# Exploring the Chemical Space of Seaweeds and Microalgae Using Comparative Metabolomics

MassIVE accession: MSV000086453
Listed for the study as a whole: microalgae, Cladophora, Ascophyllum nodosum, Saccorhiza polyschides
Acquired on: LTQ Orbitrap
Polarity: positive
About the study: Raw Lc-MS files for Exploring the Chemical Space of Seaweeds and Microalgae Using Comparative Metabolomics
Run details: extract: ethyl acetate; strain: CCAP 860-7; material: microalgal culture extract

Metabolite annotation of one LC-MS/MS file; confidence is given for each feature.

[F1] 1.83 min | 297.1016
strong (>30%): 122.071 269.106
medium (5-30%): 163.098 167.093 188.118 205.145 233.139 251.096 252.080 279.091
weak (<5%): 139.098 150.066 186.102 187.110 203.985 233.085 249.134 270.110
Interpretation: Main product ions: 269.106 C11H17N4O2S+, 122.071 C6H8N3+. Best ion formula, uncertain: C12H17N4O3S+.

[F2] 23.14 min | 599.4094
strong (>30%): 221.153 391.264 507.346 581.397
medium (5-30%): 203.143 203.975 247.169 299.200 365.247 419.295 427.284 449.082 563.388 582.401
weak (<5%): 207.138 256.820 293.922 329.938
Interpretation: Main product ions: 507.346 C33H47O4+, 391.264 C27H35O2+, 221.153 C14H21O2+. Best ion formula, uncertain: C40H55O4+.

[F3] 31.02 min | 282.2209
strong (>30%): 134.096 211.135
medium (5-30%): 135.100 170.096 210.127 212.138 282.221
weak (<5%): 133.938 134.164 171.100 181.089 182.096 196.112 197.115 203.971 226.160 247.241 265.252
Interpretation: Fragments: 210.127 C15H16N+, 170.096 C12H12N+, 134.096 C9H12N+. C20H28N+; most likely C20H27N as [M+H]+. No structure assigned.
Ranked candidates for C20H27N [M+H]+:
  0.32 N-phenyl-4-(2,4,4-trimethylpentan-2-yl)aniline, CC(C)(C)CC(C)(C)c1ccc(Nc2ccccc2)cc1
  0.04 DBDPA, CC(C)(C)c1ccc(Nc2ccc(C(C)(C)C)cc2)cc1
  0.64 something else

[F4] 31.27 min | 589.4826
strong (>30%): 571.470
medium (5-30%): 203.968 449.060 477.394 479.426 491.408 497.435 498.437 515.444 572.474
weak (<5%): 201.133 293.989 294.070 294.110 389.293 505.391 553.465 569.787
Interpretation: Fragments: 571.470 C37H63O4+, 497.435 C34H57O2+, 477.394 C30H53O4+. Ion formula C37H65O5+; adduct and structure open.

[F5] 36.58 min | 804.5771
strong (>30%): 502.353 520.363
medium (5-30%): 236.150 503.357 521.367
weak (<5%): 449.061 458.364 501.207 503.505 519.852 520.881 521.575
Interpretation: Assigned ions: 520.363 C30H50NO6+, 502.353 C30H48NO5+, 236.150 C10H22NO5+. C50H78NO7+; most likely C50H77NO7 as [M+H]+. No structure assigned.
